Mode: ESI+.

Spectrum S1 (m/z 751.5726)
top (>70%)	86.0964 [C5H12N+] 568.5071 184.0734
high (30-70%)	146.9818 [C2H5NaO4P+] 692.5003 [C38H72NNaO6P+]
mid (10-30%)	751.5713 [precursor]
low (<10%)	81.0699 [C6H9+] 71.0857 [C5H11+] 69.0702 [C5H9+] 359.2567 361.2781 208.1821 140.1481 613.8954
Likely formula C41H81N2O6P ([M+Na]+, ion C41H81N2NaO6P+). Likely class: Sphingolipids. Estimated probability 0.95. tR 530 s.

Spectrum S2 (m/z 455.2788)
top (>70%)	93.0699 [C7H9+] 131.0854 [C10H11+] 67.0546 [C5H7+] 81.0700 [C6H9+] 91.0542 [C7H7+]
high (30-70%)	105.0699 [C8H9+] 119.0854 [C9H11+] 79.0543 [C6H7+] 117.0699 [C9H9+] 455.2766 [precursor] 95.0854 [C7H11+] 129.0700 [C10H9+] 107.0857 [C8H11+] 159.1162 [C12H15+]
The ion is C28H39O5+. Estimated probability 0.96. tR 400 s.

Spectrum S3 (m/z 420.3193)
top (>70%)	402.3091 [C22H41N3NaO2+]
high (30-70%)	136.0481 [C4H7N3NaO+] 420.3194 [precursor]
mid (10-30%)	112.0368 [C3H7NNaO2+] 403.3138
low (<10%)	137.0319 [C4H6N2NaO2+] 86.0965 [C5H12N+] 376.3307 [C21H43N3NaO+] 95.0855 [C7H11+] 358.3187 [C21H41N3Na+] 337.2041 81.0700 [C6H9+] 319.1942 99.0439 [C5H7O2+]
Likely formula C22H43N3O3 ([M+Na]+, ion C22H43N3NaO3+). Likely class: Carboxylic acids and derivatives. Another ion of the same compound would help confirm this. Estimated probability 0.91. tR 432 s.

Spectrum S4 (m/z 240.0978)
top (>70%)	176.0818 [C9H10N3O+] 240.0992 [precursor] 222.0874 [C10H12N3O3+]
high (30-70%)	194.0923 [C9H12N3O2+]
mid (10-30%)	210.0873 [C9H12N3O3+] 113.9635 204.0765 [C10H10N3O2+] 86.0965 181.0259 61.0401 126.0548 [C6H8NO2+] 151.9837 98.0600 [C5H8NO+] 133.0395 [C7H5N2O+]
The ion is C10H14N3O4+. Estimated probability 0.98. tR 24 s.

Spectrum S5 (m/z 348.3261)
top (>70%)	348.3264 [precursor]
high (30-70%)	91.0542 [C7H7+]
mid (10-30%)	211.2055 [C14H27O+] 58.0656 [C3H8N+]
low (<10%)	82.9449 256.2634 [C16H34NO+] 124.9520 240.2682 [C16H34N+] 135.0800 [C9H11O+] 136.1124 [C9H14N+] 113.0597 142.9630 90.9765 69.0703 [C5H9+]
The ion is C23H42NO+. Likely class: Benzene and substituted derivatives. Estimated probability 0.99. tR 336 s.

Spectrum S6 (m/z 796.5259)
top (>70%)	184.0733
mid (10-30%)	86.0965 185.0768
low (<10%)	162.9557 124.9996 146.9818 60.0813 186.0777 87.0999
Unassigned. tR 483 s.

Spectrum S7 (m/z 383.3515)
top (>70%)	109.1012 [C8H13+]
mid (10-30%)	325.3098 [C21H41O2+] 67.0546 [C5H7+]
low (<10%)	57.0704 [C4H9+] 81.0336 [C5H5O+] 127.1120 110.1045 81.0700
The ion is C24H47O3+. Likely class: Fatty Acyls. Estimated probability 1.00. tR 510 s.

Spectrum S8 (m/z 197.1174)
top (>70%)	123.0805 [C8H11O+]
high (30-70%)	165.0911 [C10H13O2+] 121.0648 [C8H9O+] 137.0963 [C9H13O+] 85.0285 [C4H5O2+] 119.0858 [C9H11+] 107.0491 [C7H7O+] 95.0856 [C7H11+] 147.0797 [C10H11O+]
mid (10-30%)	113.9637 81.0700 [C6H9+] 105.0701 [C8H9+]
low (<10%)	81.0337 [C5H5O+] 91.0543 [C7H7+]
The ion is C11H17O3+. Estimated probability 1.00. tR 251 s.

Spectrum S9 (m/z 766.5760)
top (>70%)	184.0733 [C5H15NO4P+]
mid (10-30%)	86.0965 [C5H12N+] 104.1070 [C5H14NO+]
low (<10%)	124.9998 [C2H6O4P+] 60.0812
ether phosphatidylcholine; PC O-36:5; C44H80NO7P; [M+H]+. Only the total of carbons and double bonds is known. tR 384 s.

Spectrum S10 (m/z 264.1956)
top (>70%)	264.1956 [precursor]
high (30-70%)	91.0543 [C7H7+]
mid (10-30%)	172.1333 [C9H18NO2+] 58.0656 [C3H8N+]
low (<10%)	70.0654 [C4H8N+] 149.0233 116.0708 [C5H10NO2+] 135.0036 246.0762 177.0070 98.9754 158.9971
The ion is C16H26NO2+. Estimated probability 0.99. tR 164 s.
Candidates for C16H26NO2 [M]+, with the chance of each: CCCCOC(=O)CC[N+](C)(C)Cc1ccccc1 (in silico) 0.14; CCCCOC(=O)C(C)[N+](C)(C)Cc1ccccc1 (in silico) 0.04; something else 0.82

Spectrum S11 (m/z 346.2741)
top (>70%)	62.0604 [C2H8NO+]
high (30-70%)	91.0540 [C7H7+]
mid (10-30%)	81.0700 [C6H9+] 93.0699 [C7H9+] 95.0857 [C7H11+] 67.0546 [C5H7+] 79.0544 [C6H7+] 133.1011 [C10H13+] 131.0851 [C10H11+] 107.0853 [C8H11+]
low (<10%)	119.0852 [C9H11+] 254.2475 [C16H32NO+] 105.0698 [C8H9+] 121.1013 [C9H13+]
Fragments are those of a N-acylethanolamine. Mass fits NAE 20:5, C22H35NO2, as [M+H]+. tR 399 s.

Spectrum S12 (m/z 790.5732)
top (>70%)	184.0734
high (30-70%)	86.0965 [C5H12N+] 146.9818 [C2H5NaO4P+]
mid (10-30%)	71.0858 [C5H11+] 57.0703 [C4H9+] 85.1013 [C6H13+] 731.4980 [C41H73NaO7P+]
low (<10%)	607.5069 57.0339 [C3H5O+] 185.0772 124.9997 71.0731 95.0858 585.5260
The ion is C44H82NNaO7P+. Likely class: Glycerophospholipids. Estimated probability 0.90. tR 473 s.

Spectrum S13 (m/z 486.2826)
top (>70%)	486.2829 [precursor]
high (30-70%)	140.0682 [C5H11NNaO2+]
low (<10%)	411.2523 468.2744 90.9766 350.8962 282.9084 210.0034 237.2792 219.0587 172.8751 102.0211 57.9137 65.9687
Likely formula C26H41NO6 ([M+Na]+, ion C26H41NNaO6+). Likely class: Steroids and steroid derivatives. Estimated probability 0.93. tR 252 s.

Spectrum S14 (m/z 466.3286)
top (>70%)	294.3149 [C20H40N+]
high (30-70%)	112.0505 312.3253 [C20H42NO+]
mid (10-30%)	466.3302 [precursor] 448.3185 [C23H47NO5P+] 295.3181 84.0809 [C5H10N+]
low (<10%)	155.0104 [C3H8O5P+] 392.2925 [C20H43NO4P+] 313.3286 83.0856 142.0265 69.0702 57.0703
Likely formula C23H48NO6P ([M+H]+, ion C23H49NO6P+). Likely class: Glycerophospholipids. Estimated probability 0.93. tR 422 s.
Candidates for C23H48NO6P [M+H]+, with the chance of each: CCCCCCCCC=CCCCCCCCCNCCOP(=O)(O)OCC(O)CO (in silico) 0.15; something else 0.85

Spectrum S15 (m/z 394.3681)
top (>70%)	394.3681 [precursor] 335.2941 [C22H39O2+]
high (30-70%)	81.0700 [C6H9+] 95.0855 [C7H11+] 67.0546 [C5H7+]
mid (10-30%)	109.1012 [C8H13+] 69.0702 [C5H9+] 83.0856 [C6H11+] 55.0547 [C4H7+] 123.1169 [C9H15+]
low (<10%)	336.2980 97.1012 [C7H13+] 205.1118 137.1325 [C10H17+]
Likely formula C25H48NO2 ([M]+, ion C25H48NO2+). Estimated probability 0.92. tR 444 s.

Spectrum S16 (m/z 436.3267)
top (>70%)	127.0389 [C6H7O3+] 383.2793 [C22H39O5+] 239.2366 [C16H31O+]
high (30-70%)	97.0284 [C5H5O2+] 95.0854 [C7H11+] 109.0285 [C6H5O2+] 85.0285 [C4H5O2+] 57.0704 [C4H9+] 71.0858 [C5H11+] 145.0493 [C6H9O4+] 81.0336 [C5H5O+] 81.0700 [C6H9+]
mid (10-30%)	69.0338 [C4H5O+] 109.1013 [C8H13+]
The ion is C22H46NO7+. Estimated probability 1.00. tR 412 s.

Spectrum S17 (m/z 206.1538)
top (>70%)	188.1434 [C13H18N+]
high (30-70%)	206.1540 [precursor]
mid (10-30%)	146.0963 [C10H12N+] 132.0808 [C9H10N+] 93.0572 [C6H7N+•] 118.0649 [C8H8N+] 165.1135 159.1040 [C11H13N+•] 94.0651 [C6H8N+]
low (<10%)	104.0494 [C7H6N+] 115.9640 95.0855 [C7H11+] 189.1463 56.9653
Likely formula C13H19NO ([M+H]+, ion C13H20NO+). Estimated probability 0.96. tR 344 s.

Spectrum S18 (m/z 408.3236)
top (>70%)	408.3239 [precursor]
high (30-70%)	124.9999 [C2H6O4P+] 86.0965 [C5H12N+] 184.0733 [C5H15NO4P+]
low (<10%)	60.0811 [C3H10N+] 131.0858 [C10H11+] 79.0544 [C6H7+] 81.0701 [C6H9+] 93.0699 [C7H9+] 155.0309 80.9481 78.0639 50.9495 57.0703 [C4H9+]
The ion is C21H47NO4P+. Likely class: Organonitrogen compounds. Estimated probability 0.96. tR 373 s.

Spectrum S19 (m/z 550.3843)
top (>70%)	184.0733 [C5H15NO4P+]
high (30-70%)	104.1070 [C5H14NO+]
mid (10-30%)	86.0965 [C5H12N+]
low (<10%)	105.1103 124.9999 [C2H6O4P+] 490.2861 60.0812 550.3846 [precursor] 506.3589 146.9819 185.0763 489.2862
The ion is C28H57NO7P+. Likely class: Glycerophospholipids. Estimated probability 1.00. tR 417 s.

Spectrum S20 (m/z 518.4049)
top (>70%)	283.2628 [C18H35O2+] 113.0597 [C6H9O2+]
mid (10-30%)	284.2667
low (<10%)	69.0337
Likely formula C28H52O7 ([M+NH4]+, ion C28H56NO7+). Estimated probability 1.00. tR 549 s.
Candidates for C28H52O7 [M+NH4]+, with the chance of each: C=C(C)C(=O)OCCOCCOCCOCCOC(=O)CCCCCCCCCCCCCCC 0.49; something else 0.51

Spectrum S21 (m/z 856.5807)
top (>70%)	184.0734 [C5H15NO4P+]
mid (10-30%)	86.0965 [C5H12N+] 146.9820
low (<10%)	124.9999 [C2H6O4P+]
Lipid PC 42:9 (C50H82NO8P, [M+H]+); chains and positions are not fixed. Estimated probability 0.98. tR 518 s.

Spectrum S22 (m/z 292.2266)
top (>70%)	292.2264 [precursor]
high (30-70%)	91.0542 [C7H7+]
mid (10-30%)	200.1643 [C11H22NO2+] 58.0656 [C3H8N+]
low (<10%)	232.9285 229.0747 173.0918 247.0850 250.9383 111.8816 127.0743
Likely formula C18H30NO2 ([M]+, ion C18H30NO2+). Likely class: Benzene and substituted derivatives. Estimated probability 0.91. tR 208 s.
Candidates for C18H30NO2 [M]+, with the chance of each: C[N+](C)(CCCCCCCCC(=O)O)Cc1ccccc1 (in silico) 0.13; something else 0.87

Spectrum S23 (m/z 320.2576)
top (>70%)	320.2582 [precursor]
high (30-70%)	91.0542 [C7H7+]
mid (10-30%)	228.1965 [C13H26NO2+] 58.0655 [C3H8N+]
low (<10%)	119.0857 [C9H11+] 131.0853 [C10H11+] 293.1440 225.1505 209.1332 312.3074 105.0696 [C8H9+] 89.8709 70.0704 73.9943
Likely formula C20H34NO2 ([M]+, ion C20H34NO2+). Likely class: Benzene and substituted derivatives. Estimated probability 0.92. tR 248 s.
Candidates for C20H34NO2 [M]+, with the chance of each: C[N+](C)(CCCCCCCCCCC(=O)O)Cc1ccccc1 (in silico) 0.17; something else 0.83

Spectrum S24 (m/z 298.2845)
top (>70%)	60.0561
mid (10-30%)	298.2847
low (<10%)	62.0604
Likely formula C17H35N3O ([M+H]+, ion C17H36N3O+). Likely class: Organonitrogen compounds. Estimated probability 0.95. tR 402 s.
Candidates for C17H35N3O [M+H]+, with the chance of each: N-(diaminomethylidene)hexadecanamide, CCCCCCCCCCCCCCCC(=O)N=C(N)N 0.14; something else 0.86

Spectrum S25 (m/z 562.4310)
top (>70%)	283.2628 [C18H35O2+] 113.0598 [C6H9O2+]
mid (10-30%)	284.2658
low (<10%)	283.2854 455.0469
The ion is C30H60NO8+. Estimated probability 0.95. tR 546 s.

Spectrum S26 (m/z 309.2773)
top (>70%)	309.2780 [precursor]
mid (10-30%)	69.0701 [C5H9+] 83.0856 [C6H11+] 55.0547 [C4H7+]
low (<10%)	95.0858 [C7H11+] 97.1011 [C7H13+] 67.0546 [C5H7+] 81.0699 [C6H9+] 109.1009 [C8H13+] 57.0703 [C4H9+] 121.1010 [C9H13+] 93.0697 [C7H9+] 107.0853 [C8H11+] 99.0439 [C5H7O2+]
The ion is C20H37O2+. Estimated probability 1.00. tR 431 s.

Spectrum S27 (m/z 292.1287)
top (>70%)	260.1028 [C13H14N3O3+]
high (30-70%)	150.0915 [C9H12NO+]
mid (10-30%)	292.1286 [precursor] 87.0553 [C3H7N2O+] 115.0502 [C4H7N2O2+] 261.1064
low (<10%)	118.0651 [C8H8N+] 232.9283 71.0608 [C3H7N2+] 216.1132 250.9393 84.9597
The ion is C14H18N3O4+. Another ion of the same compound would help confirm this. Estimated probability 0.95. tR 146 s.

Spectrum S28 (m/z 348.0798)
top (>70%)	280.0917 221.0188 [C10H6FN2OS+]
high (30-70%)	104.1070
mid (10-30%)	96.9218 198.9743 86.0965
low (<10%)	162.0503 [C5H9FN3S+] 169.9858 164.9207 281.0949 164.0292 80.9479 104.9923 222.0221
Formula only (level 4): C16H14FN3O3S, [M+H]+. tR 17 s.

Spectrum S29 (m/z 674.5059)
top (>70%)	59.0496 [C3H7O+]
high (30-70%)	117.0910 [C6H13O2+]
mid (10-30%)	104.1069 175.1327 [C9H19O3+] 184.0730 [C9H12O4+•]
low (<10%)	86.0964 233.1747 [C12H25O4+] 57.0340 [C3H5O+] 338.0775 115.0755 447.3441
The ion is C33H72NO12+. Likely class: Organooxygen compounds. Estimated probability 0.97. tR 338 s.

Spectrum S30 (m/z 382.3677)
top (>70%)	323.2943 [C21H39O2+]
high (30-70%)	382.3682 [precursor]
mid (10-30%)	69.0702 [C5H9+] 83.0857 [C6H11+] 97.1014 [C7H13+] 55.0548 [C4H7+]
low (<10%)	324.2969 95.0856 [C7H11+] 81.0702 [C6H9+] 121.1018 [C9H13+] 57.0704 111.1168 109.1016 67.0547
Likely formula C24H48NO2 ([M]+, ion C24H48NO2+). Likely class: Organonitrogen compounds. Estimated probability 0.93. tR 456 s.

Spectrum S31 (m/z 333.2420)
top (>70%)	71.0858 [C5H11+]
high (30-70%)	99.0804 [C6H11O+] 117.0699 [C9H9+] 169.1012 [C13H13+]
mid (10-30%)	187.1118 [C13H15O+] 91.0543 [C7H7+] 161.0960 [C11H13O+] 151.1117 [C10H15O+] 145.1013 [C11H13+] 119.0854 [C9H11+] 143.0853 [C11H11+] 185.1319 [C14H17+] 203.1440 [C14H19O+] 67.0546 [C5H7+]
The ion is C21H33O3+. Estimated probability 1.00. tR 451 s.
